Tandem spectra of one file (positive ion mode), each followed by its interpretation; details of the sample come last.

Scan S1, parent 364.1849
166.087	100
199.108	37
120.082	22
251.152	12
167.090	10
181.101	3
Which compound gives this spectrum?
Ion C18H26N3O5+, likely [M+H]+ of C18H25N3O5; structure open. Confidence 0.93. RT 51 s.
Peak formulas, by exact mass: 199.108 C9H15N2O3+ | 166.087 C9H12NO2+ | 120.082 C8H10N+

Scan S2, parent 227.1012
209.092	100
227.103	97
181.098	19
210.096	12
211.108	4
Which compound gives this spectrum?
Ion formula C10H15N2O4+; adduct and structure open. Likely class: Carboxylic acids and derivatives. Possibly formed in the source. Confidence 1.00. RT 57 s.
Peak formulas, by exact mass: 227.103 precursor | 209.092 C10H13N2O3+ (H2O lost) | 181.098 C9H13N2O2+ (CH2O2 lost)

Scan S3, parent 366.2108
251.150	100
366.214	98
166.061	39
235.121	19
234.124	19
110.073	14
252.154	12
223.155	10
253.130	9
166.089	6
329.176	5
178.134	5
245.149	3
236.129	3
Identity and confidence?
Ion C17H28N5O4+, likely [M+H]+ of C17H27N5O4; structure open. Confidence 0.96. RT 58 s.
Peak formulas, by exact mass: 366.214 precursor | 253.130 C11H17N4O3+ | 251.150 C12H19N4O2+ | 234.124 C12H16N3O2+ | 223.155 C11H19N4O+ | 178.134 C10H16N3+ | 166.061 C7H8N3O2+

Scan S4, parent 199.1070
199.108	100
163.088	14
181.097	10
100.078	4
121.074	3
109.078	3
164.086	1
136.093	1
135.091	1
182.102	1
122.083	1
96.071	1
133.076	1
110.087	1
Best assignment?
Ion C9H15N2O3+, likely [M+H]+ of C9H14N2O3; structure open. Confidence 0.94. RT 60 s.
Peak formulas, by exact mass: 199.108 precursor | 181.097 C9H13N2O2+ (H2O lost) | 163.088 C9H11N2O+ (2 H2O lost) | 135.091 C8H11N2+ (CH2O2 + H2O lost) | 133.076 C8H9N2+ (CH6O3 lost) | 122.083 C4H12NO3+ (C5H3N lost)
Candidates for C9H14N2O3 [M+H]+, with the chance of each: 2-Methyl-3-(2',3',4'-trihydroxybutyl)pyrazine, Cc1nccnc1CC(O)C(O)CO 26% | 4-(6-methylpyrazin-2-yl)butane-1,2,3-triol, Cc1cncc(CC(O)C(O)CO)n1 22% | not listed 52%

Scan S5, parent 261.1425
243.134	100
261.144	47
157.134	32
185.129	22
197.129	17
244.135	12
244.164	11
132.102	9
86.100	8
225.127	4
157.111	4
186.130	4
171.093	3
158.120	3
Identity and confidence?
Ion formula probably C11H21N2O5+. Confidence 0.89. RT 64 s.
Peak formulas, by exact mass: 261.144 precursor | 243.134 C11H19N2O4+ (H2O lost) | 197.129 C10H17N2O2+ (CH2O2 + H2O lost) | 185.129 C9H17N2O2+ (C2H4O3 lost) | 157.134 C8H17N2O+ | 132.102 C6H14NO2+

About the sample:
Sample origin: Staphylococcus aureus
Acquired on: maXis
Study design: Mice with atopic dermatitis model samples grouped G1 to G4 were analysed by LC-MS, alongside cultures of Staphylococcus aureus SA113 extracted with different solvents. Blanks and a standard mix were run for quality control.
Preparation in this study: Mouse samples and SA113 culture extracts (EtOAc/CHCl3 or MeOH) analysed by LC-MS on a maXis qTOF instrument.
Strain: SA113
Extract: methanol
Dataset: Staphylococcus aureus SA113 - Mice atopic dermatitis experiments
